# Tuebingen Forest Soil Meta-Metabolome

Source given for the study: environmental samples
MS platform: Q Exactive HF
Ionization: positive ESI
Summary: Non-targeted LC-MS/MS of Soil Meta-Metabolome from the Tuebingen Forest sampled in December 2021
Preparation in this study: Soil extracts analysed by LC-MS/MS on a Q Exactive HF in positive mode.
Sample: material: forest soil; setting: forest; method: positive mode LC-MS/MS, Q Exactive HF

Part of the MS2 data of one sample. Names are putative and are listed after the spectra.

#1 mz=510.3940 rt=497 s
strong (>30%): 175.1480 [C13H19+] 161.1323 419.3300 [C30H43O+ loss of C3H9NO2] 135.1168 421.3454 147.1167 133.1011 119.0856 [C9H11+] 451.3569 [C31H47O2+ loss of C2H5NO] 107.0857 [C8H11+] 95.0859 [C7H11+] 121.1012
medium (5-30%): 109.1014 [C8H13+] 420.3339
#2 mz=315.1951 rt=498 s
strong (>30%): 298.1923 [C20H26O2+•] 269.1895 [C19H25O+ loss of CH2O2] 149.0960 [C10H13O+]
medium (5-30%): 299.1966 227.1428 [C16H19O+ loss of C4H8O2] 315.1947 [C20H27O3+ precursor] 171.0803 [C12H11O+] 187.1116 [C13H15O+] 269.1535 [C18H21O2+ loss of C2H6O] 133.1012 271.2050 [C19H27O+ loss of CO2] 107.0858 [C8H11+] 95.0859 [C7H11+] 109.1014 [C8H13+]
#3 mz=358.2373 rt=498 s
strong (>30%): 253.1949 [C19H25+] 60.0451 [C2H6NO+] 211.1481 [C16H19+] 299.2002 [C20H27O2+ loss of C2H5NO] 109.1015 [C8H13+] 133.1012 301.2156 [C20H29O2+ loss of C2H3NO]
medium (5-30%): 255.2106 [C19H27+] 254.1985 95.0859 [C7H11+] 159.1168 147.1168 74.0970 [C4H12N+] 173.1325
#4 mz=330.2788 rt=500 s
strong (>30%): 271.2415 [C20H31+ loss of C2H5NO] 163.1480 [C12H19+] 330.2787 [C22H36NO+ precursor] 149.1325 60.0450 [C2H6NO+] 109.1014 [C8H13+] 133.1012 95.0859 [C7H11+]
medium (5-30%): 123.1169 272.2451 81.0704 [C6H9+] 147.1168 135.1168 121.1013
#5 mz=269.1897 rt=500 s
strong (>30%): 269.1900 [C19H25O+ precursor] 161.0960 [C11H13O+] 159.0804 [C11H11O+]
medium (5-30%): 147.0804 [C10H11O+] 109.1015 [C8H13+] 173.1324 95.0859 [C7H11+] 133.1012 163.1480 [C12H19+] 107.0858 [C8H11+] 81.0704 [C6H9+] 131.0856 227.1428 [C16H19O+ loss of C3H6] 159.1167
#6 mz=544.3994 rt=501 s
strong (>30%): 484.3781 [C31H50NO3+ loss of C2H4O2] 407.3305 [C29H43O+] 485.3815 121.1012 109.1014 [C8H13+]
medium (5-30%): 133.1012 95.0859 [C7H11+] 107.0858 [C8H11+] 135.1168 408.3340 127.0754 [C7H11O2+] 161.1324 159.1168 119.0857 [C9H11+]
#7 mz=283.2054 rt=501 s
strong (>30%): 283.2051 [C20H27O+ precursor] 161.0959 [C11H13O+] 159.0803 [C11H11O+]
medium (5-30%): 123.1169 195.1167 [C15H15+ loss of C5H12O] 145.0647 [C10H9O+] 109.1014 [C8H13+] 162.0993 187.1117 [C13H15O+ loss of C7H12] 160.0837 83.0860 [C6H11+] 209.1323 [C16H17+ loss of C4H10O] 131.0856
weak (<5%): 69.0705 [C5H9+]
#8 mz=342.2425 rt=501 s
strong (>30%): 283.2053 [C20H27O+ loss of C2H5NO]
medium (5-30%): 284.2088 161.0960 [C11H13O+] 159.0804 [C11H11O+] 123.1169 342.2415 [C22H32NO2+ precursor] 109.1014 [C8H13+]
weak (<5%): 60.0451 [C2H6NO+] 285.2167 195.1167 [C15H15+] 95.0859 [C7H11+]
#9 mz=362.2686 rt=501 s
strong (>30%): 123.1169 205.1585 [C14H21O+] 303.2313 [C20H31O2+ loss of C2H5NO] 81.0704 [C6H9+] 109.1014 [C8H13+] 149.1324 163.1480 [C12H19+] 135.1168 107.0858 [C8H11+] 257.2259 [C19H29+] 60.0450 [C2H6NO+] 121.1013 177.1638 [C13H21+] 161.1324
#10 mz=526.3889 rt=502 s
strong (>30%): 484.3781 [C31H50NO3+ loss of C2H2O] 407.3305 [C29H43O+] 121.1012 109.1014 [C8H13+] 133.1011 95.0859 [C7H11+] 107.0858 [C8H11+] 485.3816 159.1167 135.1168 119.0856 [C9H11+] 147.1167 161.1324
medium (5-30%): 127.0753 [C7H11O2+]
#11 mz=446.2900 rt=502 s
strong (>30%): 173.1324 151.0614 74.0970 [C4H12N+] 60.0451 [C2H6NO+] 131.0856
medium (5-30%): 159.1167 81.0704 [C6H9+] 95.0859 [C7H11+] 133.1012 109.1015 [C8H13+] 269.2257 [C20H29+] 123.1170 107.0858 [C8H11+] 121.1014
#12 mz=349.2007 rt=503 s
strong (>30%): 107.0858 [C8H11+] 187.1116 [C13H15O+] 167.1066 [C10H15O2+] 315.1952
medium (5-30%): 303.1952 [C19H27O3+ loss of CH2O2] 161.0597 [C10H9O2+] 121.1013 149.0961 [C10H13O+] 349.2012 [C20H29O5+ precursor] 261.1480 [C16H21O3+ loss of C4H8O2] 147.0804 [C10H11O+] 95.0859 [C7H11+] 197.1323 [C15H17+] 93.0703 [C7H9+]

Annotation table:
1 (510.3940): Composition C33H52NO3+; not identified further. This ion alone may not settle the call.
2 (315.1951): Composition C20H27O3+; not identified further. Likely class: Prenol lipids.
3 (358.2373): Composition C22H32NO3+; not identified further. Likely class: Prenol lipids. Estimated probability 0.99.
4 (330.2788): Composition C22H36NO+; not identified further. Likely class: Prenol lipids.
5 (269.1897): Composition C19H25O+; not identified further. May be an in-source fragment. May be an in-source fragment of 2.
6 (544.3994): Composition C33H54NO5+; not identified further.
7 (283.2054): Composition C20H27O+; not identified further. Estimated probability 1.00. May be an in-source fragment of 8.
8 (342.2425): Composition C22H32NO2+; not identified further. Estimated probability 0.99.
9 (362.2686): Likely formula C22H35NO3 ([M+H]+, ion C22H36NO3+).
10 (526.3889): Composition C33H52NO4+; not identified further. Estimated probability 0.99.
11 (446.2900): Composition C26H40NO5+; not identified further. Estimated probability 0.98.
12 (349.2007): Likely formula C20H28O5 ([M+H]+, ion C20H29O5+).
